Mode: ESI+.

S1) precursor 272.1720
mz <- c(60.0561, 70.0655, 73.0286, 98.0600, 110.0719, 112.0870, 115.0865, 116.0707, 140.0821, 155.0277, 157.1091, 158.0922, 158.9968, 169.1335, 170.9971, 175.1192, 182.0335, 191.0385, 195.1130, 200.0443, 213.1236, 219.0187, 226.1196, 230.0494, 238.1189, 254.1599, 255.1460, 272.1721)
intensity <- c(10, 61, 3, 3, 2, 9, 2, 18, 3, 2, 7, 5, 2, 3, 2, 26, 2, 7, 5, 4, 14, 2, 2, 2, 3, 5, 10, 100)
label <- c(NA, "C4H8N+", NA, "C5H8NO+", "C5H8N3+", "C5H10N3+", "C5H11N2O+", "C5H10NO2+", "C6H10N3O+", NA, "C6H13N4O+", "C6H12N3O2+", NA, NA, NA, "C6H15N4O2+ loss of C5H7NO", NA, NA, "C10H15N2O2+ loss of CH7N3O", NA, "C10H17N2O3+ loss of CH5N3", NA, "C10H16N3O3+ loss of CH6N2", NA, NA, NA, "C11H19N4O3+ loss of NH3", "precursor")
Annotation?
Tentative: Prolylarginine (C11H21N5O3, [M+H]+), C1CCC(C(=O)NC(CCCNC(=N)N)C(=O)O)N1, or a close isomer. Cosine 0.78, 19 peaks. Retention time: 17 s.

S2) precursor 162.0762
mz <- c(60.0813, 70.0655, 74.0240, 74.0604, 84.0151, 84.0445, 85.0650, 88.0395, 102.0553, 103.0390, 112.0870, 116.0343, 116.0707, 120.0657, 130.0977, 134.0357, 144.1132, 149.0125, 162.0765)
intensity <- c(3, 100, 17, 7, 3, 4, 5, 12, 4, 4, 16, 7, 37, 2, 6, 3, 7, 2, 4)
label <- c(NA, "C4H8N+ loss of C2H4O4", "C2H4NO2+ loss of C4H8O2", "C3H8NO+ loss of C3H4O3", NA, NA, "C5H9O+ loss of CH3NO3", "C3H6NO2+ loss of C3H6O2", "C4H8NO2+ loss of C2H4O2", NA, NA, "C4H6NO3+ loss of C2H6O", "C5H10NO2+ loss of CH2O2", NA, NA, NA, NA, NA, "precursor")
Best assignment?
Likely formula C6H11NO4 ([M+H]+, ion C6H12NO4+). (p = 0.97). Retention time: 20 s.

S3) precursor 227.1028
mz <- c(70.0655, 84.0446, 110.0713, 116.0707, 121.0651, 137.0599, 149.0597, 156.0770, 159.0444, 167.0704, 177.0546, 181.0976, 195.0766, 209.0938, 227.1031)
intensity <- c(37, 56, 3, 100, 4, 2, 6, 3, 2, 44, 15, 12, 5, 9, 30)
label <- c("C4H8N+", "C4H6NO+", NA, "C5H10NO2+", NA, NA, NA, NA, NA, "C9H11O3+ loss of CH4N2O", NA, "C9H13N2O2+ loss of CH2O2", NA, NA, "precursor")
Annotation?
Tentative: PyroGlu-Pro (C10H14N2O4, [M+H]+), O=C1CCC(C(=O)N2CCCC2C(=O)O)N1, or a close isomer. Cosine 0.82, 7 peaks. Retention time: 20 s.

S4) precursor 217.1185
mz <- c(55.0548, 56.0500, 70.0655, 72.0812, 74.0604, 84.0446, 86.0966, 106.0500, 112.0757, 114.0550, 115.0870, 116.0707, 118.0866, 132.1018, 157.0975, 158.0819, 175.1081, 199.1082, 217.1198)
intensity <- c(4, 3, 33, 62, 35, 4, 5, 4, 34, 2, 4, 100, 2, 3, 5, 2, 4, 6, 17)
label <- c(NA, NA, "C4H8N+", "C4H10N+", "C3H8NO+", "C4H6NO+", "C5H12N+", NA, "C6H10NO+", NA, "C5H11N2O+", "C5H10NO2+", NA, NA, "C7H13N2O2+ loss of C2H4O2", NA, "C7H15N2O3+ loss of C2H2O", "C9H15N2O3+ loss of H2O", "precursor")
Best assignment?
Likely formula C9H16N2O4 ([M+H]+, ion C9H17N2O4+). Class: Carboxylic acids and derivatives. (p = 0.98). Retention time: 21 s.
Possible structures for C9H16N2O4 [M+H]+ (probability): H-thr-pro-oh, CC(O)C(N)C(=O)N1CCCC1C(=O)O: 0.30 | none of these: 0.70

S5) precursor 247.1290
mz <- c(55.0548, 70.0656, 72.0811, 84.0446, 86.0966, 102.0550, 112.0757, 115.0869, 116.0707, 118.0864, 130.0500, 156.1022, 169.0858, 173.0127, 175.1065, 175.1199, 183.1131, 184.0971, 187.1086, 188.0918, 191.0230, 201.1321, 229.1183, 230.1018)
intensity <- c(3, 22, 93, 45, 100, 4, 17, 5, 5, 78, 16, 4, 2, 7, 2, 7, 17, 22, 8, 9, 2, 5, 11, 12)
label <- c(NA, "C4H8N+", "C4H10N+", "C4H6NO+", "C5H12N+", NA, "C6H10NO+", "C5H11N2O+", "C5H10NO2+", "C5H12NO2+", "C5H8NO3+", "C8H14NO2+ loss of C2H5NO3", NA, NA, NA, NA, "C9H15N2O2+ loss of CH2O2 + H2O", "C9H14NO3+ loss of CH5NO2", "C8H15N2O3+ loss of C2H4O2", "C8H14NO4+ loss of C2H5NO", NA, NA, "C10H17N2O4+ loss of H2O", "C10H16NO5+ loss of NH3")
What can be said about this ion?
Likely formula C10H18N2O5 ([M+H]+, ion C10H19N2O5+). Class: Carboxylic acids and derivatives. (p = 0.95). Retention time: 21 s.
Possible structures for C10H18N2O5 [M+H]+ (probability): gamma-glutamylvaline, CC(C)C(NC(=O)CCC(N)C(=O)O)C(=O)O: 0.25 | H-glu-val-oh, CC(C)C(NC(=O)C(N)CCC(=O)O)C(=O)O: 0.07 | Asp-Ile, CCC(C)C(NC(=O)C(N)CC(=O)O)C(=O)O: 0.05 | 2-amino-5-[[(1S)-1-carboxybutyl]amino]-5-oxopentanoic acid, CCCC(NC(=O)CCC(N)C(=O)O)C(=O)O: 0.04 | none of these: 0.59

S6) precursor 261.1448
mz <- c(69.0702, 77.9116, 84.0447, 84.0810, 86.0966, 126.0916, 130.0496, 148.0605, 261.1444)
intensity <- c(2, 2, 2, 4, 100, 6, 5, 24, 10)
label <- c("C5H9+", NA, "C4H6NO+", "C5H10N+", "C5H12N+", NA, "C5H8NO3+", "C5H10NO4+", "precursor")
Annotation?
Leu-Glu, C11H20N2O5, [M+H]+, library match (level 2). SMILES CC(C)CC(N)C(=O)NC(CCC(=O)O)C(=O)O The spectrum does not separate it from Isoleucylglutamate (CCC(C)C(N)C(=O)NC(CCC(=O)O)C(=O)O). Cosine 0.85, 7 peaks. Retention time: 23 s.

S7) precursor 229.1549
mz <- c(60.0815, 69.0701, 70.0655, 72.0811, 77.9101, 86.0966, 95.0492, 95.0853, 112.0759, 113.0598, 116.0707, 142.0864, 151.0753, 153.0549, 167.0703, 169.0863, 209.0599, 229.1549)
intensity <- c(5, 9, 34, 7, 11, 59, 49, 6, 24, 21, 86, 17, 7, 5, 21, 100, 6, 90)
label <- c("C3H10N+", "C5H9+", "C4H8N+", "C4H10N+", NA, "C5H12N+", "C6H7O+", "C7H11+", "C6H10NO+", "C6H9O2+", "C5H10NO2+", "C7H12NO2+ loss of C4H9NO", "C9H11O2+ loss of C2H10N2O", NA, NA, "C9H13O3+ loss of C2H8N2", NA, "precursor")
What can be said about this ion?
Likely formula C11H20N2O3 ([M+H]+, ion C11H21N2O3+). (p = 0.94). Retention time: 25 s.
Possible structures for C11H20N2O3 [M+H]+ (probability): H-Ile-Pro-OH, CCC(C)C(N)C(=O)N1CCCC1C(=O)O: 0.15 | Leucylproline, CC(C)CC(N)C(=O)N1CCCC1C(=O)O: 0.14 | none of these: 0.71

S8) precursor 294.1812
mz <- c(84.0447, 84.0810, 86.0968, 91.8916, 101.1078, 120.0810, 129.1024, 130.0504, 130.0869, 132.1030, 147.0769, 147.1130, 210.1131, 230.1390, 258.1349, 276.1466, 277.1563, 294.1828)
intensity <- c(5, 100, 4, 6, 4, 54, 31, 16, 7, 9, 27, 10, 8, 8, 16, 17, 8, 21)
label <- c("C4H6NO+", "C5H10N+", "C5H12N+", NA, "C5H13N2+", "C8H10N+", "C6H13N2O+", "C5H8NO3+", "C6H12NO2+", "C6H14NO2+", "C5H11N2O3+", "C6H15N2O2+", "C11H16NO3+ loss of C4H8N2", NA, NA, "C15H20N2O3+•", NA, "precursor")
Best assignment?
Likely formula C15H23N3O3 ([M+H]+, ion C15H24N3O3+). (p = 0.99). Retention time: 27 s.
Possible structures for C15H23N3O3 [M+H]+ (probability): Lysylphenylalanine, NCCCCC(N)C(=O)NC(Cc1ccccc1)C(=O)O: 0.47 | phenylalanyllysine, NCCCCC(NC(=O)C(N)Cc1ccccc1)C(=O)O: 0.11 | none of these: 0.42

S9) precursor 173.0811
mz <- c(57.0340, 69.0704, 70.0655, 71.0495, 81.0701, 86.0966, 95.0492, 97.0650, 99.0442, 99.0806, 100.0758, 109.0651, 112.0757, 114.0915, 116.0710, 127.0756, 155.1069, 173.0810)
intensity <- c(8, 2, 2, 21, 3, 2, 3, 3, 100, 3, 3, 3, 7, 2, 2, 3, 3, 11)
label <- c("C3H5O+", NA, NA, "C4H7O+", "C6H9+ loss of C2H4O4", NA, "C6H7O+ loss of C2H6O3", NA, "C5H7O2+ loss of C3H6O2", "C6H11O+ loss of C2H2O3", NA, NA, NA, NA, NA, "C7H11O2+ loss of CH2O2", NA, "precursor")
What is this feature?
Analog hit: 4,6-dioxoheptanoic acid | CC(=O)CC(=O)CCC(=O)O | [M+H]+ | delta +14.0157 | +CH2. Ion C8H13O4+, neutral C8H12O4. The link is tentative. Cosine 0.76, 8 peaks. Retention time: 29 s.

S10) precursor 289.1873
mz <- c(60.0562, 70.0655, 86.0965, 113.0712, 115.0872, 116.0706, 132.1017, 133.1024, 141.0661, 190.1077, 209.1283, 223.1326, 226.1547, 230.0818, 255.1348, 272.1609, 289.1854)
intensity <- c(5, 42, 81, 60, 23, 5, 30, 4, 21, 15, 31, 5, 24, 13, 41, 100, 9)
label <- c(NA, "C4H8N+", "C5H12N+", "C5H9N2O+", "C5H11N2O+", "C5H10NO2+", "C6H14NO2+", NA, "C6H9N2O2+", "C8H16NO4+ loss of C4H9N3", "C11H17N2O2+ loss of CH8N2O2", NA, "C11H20N3O2+ loss of CH5NO2", NA, NA, "C12H22N3O4+ loss of NH3", "precursor")
Identity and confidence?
Likely formula C12H24N4O4 ([M+H]+, ion C12H25N4O4+). Class: Carboxylic acids and derivatives. (p = 0.99). Retention time: 30 s.
Possible structures for C12H24N4O4 [M+H]+ (probability): CCC(C)C(NC(=O)C(N)CCCNC(N)=O)C(=O)O (in silico): 0.08 | CC(C)CC(NC(=O)C(N)CCCNC(N)=O)C(=O)O (in silico): 0.05 | none of these: 0.87

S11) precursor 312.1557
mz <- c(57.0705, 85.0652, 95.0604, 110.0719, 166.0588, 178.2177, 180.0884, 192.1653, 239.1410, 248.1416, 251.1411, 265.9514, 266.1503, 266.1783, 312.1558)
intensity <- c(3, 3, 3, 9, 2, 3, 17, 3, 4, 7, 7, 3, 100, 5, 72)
label <- c(NA, NA, NA, "C5H8N3+", NA, NA, NA, NA, NA, NA, NA, NA, "C13H20N3O3+ loss of CH2O2", NA, "precursor")
What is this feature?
Likely formula C14H21N3O5 ([M+H]+, ion C14H22N3O5+). (p = 0.95). Retention time: 36 s.
Possible structures for C14H21N3O5 [M+H]+ (probability): O=C(O)CCCCCCC(=O)NC(Cc1cnc[nH]1)C(=O)O (in silico): 0.16 | none of these: 0.84

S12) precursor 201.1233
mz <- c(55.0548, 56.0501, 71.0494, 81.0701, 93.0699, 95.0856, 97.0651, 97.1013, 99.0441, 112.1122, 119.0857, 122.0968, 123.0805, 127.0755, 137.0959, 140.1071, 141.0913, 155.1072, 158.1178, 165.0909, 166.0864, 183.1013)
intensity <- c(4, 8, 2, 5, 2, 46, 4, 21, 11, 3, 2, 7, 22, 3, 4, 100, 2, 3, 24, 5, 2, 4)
label <- c("C4H7+", "C3H6N+", NA, "C6H9+", NA, "C7H11+", NA, "C7H13+", "C5H7O2+", NA, NA, "C8H12N+ loss of CH5NO3", "C8H11O+ loss of CH6N2O2", NA, NA, "C8H14NO+ loss of CH3NO2", NA, NA, "C8H16NO2+ loss of HNCO", NA, NA, NA)
Annotation?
The ion is C9H17N2O3+. (p = 1.00). Retention time: 115 s.

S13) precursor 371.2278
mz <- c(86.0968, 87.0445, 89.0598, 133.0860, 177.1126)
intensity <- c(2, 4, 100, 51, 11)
label <- c(NA, NA, "C4H9O2+", "C6H13O3+", "C8H17O4+")
Best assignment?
The ion is C16H35O9+. (p = 0.99). Retention time: 138 s.

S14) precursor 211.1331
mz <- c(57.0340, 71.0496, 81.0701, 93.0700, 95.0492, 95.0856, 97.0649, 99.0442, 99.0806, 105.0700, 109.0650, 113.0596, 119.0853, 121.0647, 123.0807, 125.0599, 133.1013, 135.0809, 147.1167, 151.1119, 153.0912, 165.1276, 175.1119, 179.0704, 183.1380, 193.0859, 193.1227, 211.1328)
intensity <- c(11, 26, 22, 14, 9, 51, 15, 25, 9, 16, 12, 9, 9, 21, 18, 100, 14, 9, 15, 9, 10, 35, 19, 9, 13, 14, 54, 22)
label <- c("C3H5O+", "C4H7O+", "C6H9+", "C7H9+", "C6H7O+", "C7H11+", "C6H9O+", "C5H7O2+", "C6H11O+", "C8H9+", "C7H9O+", "C6H9O2+ loss of C6H10O", "C9H11+ loss of C3H8O3", "C8H9O+ loss of C4H10O2", "C8H11O+ loss of C4H8O2", "C7H9O2+ loss of C5H10O", "C10H13+ loss of C2H6O3", "C9H11O+ loss of C3H8O2", "C11H15+ loss of CH2O2 + H2O", "C10H15O+ loss of C2H4O2", "C9H13O2+ loss of C3H6O", "C11H17O+ loss of CH2O2", "C12H15O+ loss of 2 H2O", NA, NA, NA, "C12H17O2+ loss of H2O", "precursor")
Identity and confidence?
Level 3: related to the [M+H-H2O]+ ion of 5-(6-Methyl-6-hydroxyheptyl)furan-2(5H)-one, CC(C)(O)CCCCCC1C=CC(=O)O1, with +O (+15.9949 Da). Ion formula C12H19O3+. The scaffold is a hypothesis. Retention time: 159 s.

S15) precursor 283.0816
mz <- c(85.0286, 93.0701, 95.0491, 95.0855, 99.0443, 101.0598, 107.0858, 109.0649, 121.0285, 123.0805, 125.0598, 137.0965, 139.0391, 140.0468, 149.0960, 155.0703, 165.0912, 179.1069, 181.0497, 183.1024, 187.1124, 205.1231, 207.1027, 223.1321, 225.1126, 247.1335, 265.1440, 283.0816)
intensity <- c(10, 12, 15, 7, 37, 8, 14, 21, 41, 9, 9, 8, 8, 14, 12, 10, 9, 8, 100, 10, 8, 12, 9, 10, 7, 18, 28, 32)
label <- c("C4H5O2+", "C7H9+", "C6H7O+", "C7H11+", "C5H7O2+", "C5H9O2+", "C8H11+", "C7H9O+", "C7H5O2+", "C8H11O+", "C7H9O2+", "C9H13O+", "C7H7O3+", "C7H8O3+•", "C10H13O+", "C8H11O3+", "C10H13O2+", NA, "C9H9O4+", "C10H15O3+ loss of C3O4", NA, NA, NA, NA, NA, NA, NA, "precursor")
Best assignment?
Ion formula probably C13H15O7+. (p = 0.63). Retention time: 167 s.

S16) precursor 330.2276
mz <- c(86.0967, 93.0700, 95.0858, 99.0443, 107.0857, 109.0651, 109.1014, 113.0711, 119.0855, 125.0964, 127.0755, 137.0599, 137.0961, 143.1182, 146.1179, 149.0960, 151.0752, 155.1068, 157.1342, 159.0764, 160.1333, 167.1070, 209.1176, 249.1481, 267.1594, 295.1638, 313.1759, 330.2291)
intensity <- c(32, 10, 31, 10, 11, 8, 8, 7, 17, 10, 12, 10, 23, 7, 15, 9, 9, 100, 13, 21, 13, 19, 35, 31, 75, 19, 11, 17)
label <- c(NA, "C7H9+", "C7H11+", "C5H7O2+", "C8H11+", "C7H9O+", "C8H13+", NA, "C9H11+", "C8H13O+", "C7H11O2+", "C8H9O2+", "C9H13O+", NA, NA, "C10H13O+", "C9H11O2+", "C9H15O2+", NA, NA, "C8H18NO2+", "C10H15O2+", NA, "C15H21O3+ loss of C2H11NO2", "C15H23O4+ loss of C2H9NO", NA, NA, "precursor")
Which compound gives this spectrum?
The ion is C17H32NO5+. (p = 0.93). Retention time: 179 s.

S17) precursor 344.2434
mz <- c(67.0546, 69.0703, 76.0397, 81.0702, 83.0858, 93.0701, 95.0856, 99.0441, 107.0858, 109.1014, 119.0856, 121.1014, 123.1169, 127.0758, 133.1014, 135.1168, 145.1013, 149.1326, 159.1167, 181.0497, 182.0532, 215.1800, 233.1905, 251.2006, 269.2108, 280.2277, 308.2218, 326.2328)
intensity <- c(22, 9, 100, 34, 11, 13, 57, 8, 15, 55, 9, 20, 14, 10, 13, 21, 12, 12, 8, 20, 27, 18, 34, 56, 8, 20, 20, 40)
label <- c("C5H7+", "C5H9+", "C2H6NO2+", "C6H9+", "C6H11+", "C7H9+", "C7H11+", NA, "C8H11+", "C8H13+", NA, "C9H13+", "C9H15+", NA, NA, "C10H15+", NA, "C11H17+", NA, NA, NA, NA, "C16H25O+", "C16H27O2+ loss of C2H7NO3", NA, "C17H30NO2+ loss of CH2O2 + H2O", NA, "C18H32NO4+ loss of H2O")
What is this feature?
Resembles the [M+H]+ spectrum of 3-hydroxyhexadecanoyl glycine (CCCCCCCCCCCCCC(O)CC(=O)NCC(=O)O, m/z 330.2639); the precursor differs by +O -H2. Likely C18H33NO5, observed as [M+H]+. The formula is firmer than the structure. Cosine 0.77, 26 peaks. Retention time: 183 s.

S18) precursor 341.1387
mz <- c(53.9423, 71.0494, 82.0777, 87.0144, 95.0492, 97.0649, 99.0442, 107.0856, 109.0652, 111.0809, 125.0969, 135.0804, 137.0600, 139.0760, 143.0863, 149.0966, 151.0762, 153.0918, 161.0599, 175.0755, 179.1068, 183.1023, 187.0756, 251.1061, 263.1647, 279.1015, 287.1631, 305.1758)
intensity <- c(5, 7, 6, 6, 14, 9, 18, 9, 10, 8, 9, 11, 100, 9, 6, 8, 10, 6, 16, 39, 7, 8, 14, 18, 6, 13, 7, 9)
label <- c(NA, "C4H7O+", NA, NA, "C6H7O+", "C6H9O+", "C5H7O2+", "C8H11+", "C7H9O+", "C7H11O+", "C8H13O+", "C9H11O+", "C8H9O2+", "C8H11O2+", "C11H11+", "C10H13O+", "C9H11O2+", "C9H13O2+", "C10H9O2+", "C11H11O2+", "C11H15O2+", "C10H15O3+", "C12H11O2+", "C17H15O2+ loss of C3H6O3", NA, "C18H15O3+ loss of C2H6O2", NA, NA)
Identity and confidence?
The ion is C20H21O5+. (p = 1.00). Retention time: 194 s.
Possible structures for C20H22O6 [M+H-H2O]+ (probability): pinoresinol, COc1cc(C2OCC3C(c4ccc(O)c(OC)c4)OCC23)ccc1O: 0.20 | none of these: 0.80

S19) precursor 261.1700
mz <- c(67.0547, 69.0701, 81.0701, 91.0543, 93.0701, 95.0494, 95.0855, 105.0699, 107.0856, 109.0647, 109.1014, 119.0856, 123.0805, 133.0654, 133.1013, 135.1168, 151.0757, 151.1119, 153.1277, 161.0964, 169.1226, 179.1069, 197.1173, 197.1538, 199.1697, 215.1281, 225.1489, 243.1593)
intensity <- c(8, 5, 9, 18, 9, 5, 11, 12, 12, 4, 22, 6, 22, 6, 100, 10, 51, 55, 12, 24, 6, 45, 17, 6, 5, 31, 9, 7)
label <- c("C5H7+", "C5H9+", "C6H9+", "C7H7+", "C7H9+", "C6H7O+", "C7H11+", "C8H9+", "C8H11+", "C7H9O+", "C8H13+", "C9H11+", "C8H11O+", "C9H9O+", "C10H13+", "C10H15+", NA, "C10H15O+", "C10H17O+", "C11H13O+", "C10H17O2+ loss of C3H8O3", "C11H15O2+ loss of C2H10O3", "C11H17O3+ loss of C2H8O2", "C12H21O2+ loss of CH2O2 + H2O", "C12H23O2+ loss of CH2O3", "C11H19O4+ loss of C2H6O", "C13H21O3+ loss of 2 H2O", "C13H23O4+ loss of H2O")
Annotation?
Likely formula C13H24O5 ([M+H]+, ion C13H25O5+). (p = 0.85). Retention time: 228 s.

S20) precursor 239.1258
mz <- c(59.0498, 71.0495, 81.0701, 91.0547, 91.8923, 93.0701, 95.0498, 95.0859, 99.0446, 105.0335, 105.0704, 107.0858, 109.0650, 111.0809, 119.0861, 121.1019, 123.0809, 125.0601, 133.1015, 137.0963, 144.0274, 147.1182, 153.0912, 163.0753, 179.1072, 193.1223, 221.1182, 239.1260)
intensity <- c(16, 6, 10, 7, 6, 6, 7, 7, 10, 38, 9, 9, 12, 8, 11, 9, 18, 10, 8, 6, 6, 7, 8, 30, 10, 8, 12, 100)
label <- c("C3H7O+", "C4H7O+", "C6H9+", "C7H7+", NA, "C7H9+", "C6H7O+", "C7H11+", "C5H7O2+", "C7H5O+", "C8H9+", "C8H11+", "C7H9O+", "C7H11O+", "C9H11+", "C9H13+", "C8H11O+", "C7H9O2+", "C10H13+", "C9H13O+", NA, NA, "C9H13O2+ loss of C2H7NaO2", NA, "C11H15O2+ loss of H5NaO2", NA, NA, "precursor")
Best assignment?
Likely formula C11H20O4 ([M+Na]+, ion C11H20NaO4+). Another ion of the same compound would help confirm this. (p = 0.93). Retention time: 240 s.

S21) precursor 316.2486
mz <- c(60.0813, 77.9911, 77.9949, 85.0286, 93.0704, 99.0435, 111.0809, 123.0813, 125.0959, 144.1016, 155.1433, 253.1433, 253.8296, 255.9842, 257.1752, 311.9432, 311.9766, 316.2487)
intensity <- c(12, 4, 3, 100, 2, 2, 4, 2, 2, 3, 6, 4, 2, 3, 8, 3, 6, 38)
label <- c("C3H10N+", NA, NA, "C4H5O2+", NA, NA, NA, NA, NA, "C7H14NO2+", "C10H19O+", NA, NA, NA, "C14H25O4+ loss of C3H9N", NA, NA, "precursor")
Which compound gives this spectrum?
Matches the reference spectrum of CAR 10:0: C17H33NO4, ion [M+H]+. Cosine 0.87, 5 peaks. Retention time: 244 s.

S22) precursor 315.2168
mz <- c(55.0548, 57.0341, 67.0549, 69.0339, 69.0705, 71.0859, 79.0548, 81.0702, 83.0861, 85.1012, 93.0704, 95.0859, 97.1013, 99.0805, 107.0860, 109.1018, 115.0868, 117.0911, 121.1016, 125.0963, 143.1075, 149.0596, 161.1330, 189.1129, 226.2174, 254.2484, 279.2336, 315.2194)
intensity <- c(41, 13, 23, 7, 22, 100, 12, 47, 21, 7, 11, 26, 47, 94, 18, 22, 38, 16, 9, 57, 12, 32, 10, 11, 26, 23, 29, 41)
label <- c("C4H7+", "C3H5O+", "C5H7+", "C4H5O+", "C5H9+", "C5H11+", "C6H7+", "C6H9+", "C6H11+", "C6H13+", "C7H9+", "C7H11+", "C7H13+", "C6H11O+", "C8H11+", "C8H13+", NA, "C6H13O2+", "C9H13+", "C8H13O+", "C8H15O2+", "C9H9O2+", "C12H17+", "C9H17O4+", NA, NA, NA, "precursor")
Best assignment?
The ion is C17H31O5+. Another ion of the same compound would help confirm this. (p = 0.93). Retention time: 276 s.

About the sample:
Organism: Homo sapiens
MS platform: Q Exactive
Study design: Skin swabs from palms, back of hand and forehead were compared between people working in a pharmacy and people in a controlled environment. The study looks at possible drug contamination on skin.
Material: skin swab
Title: Pharm vs Control Skin study
Tags: Skin, Metabolomics, Drugs
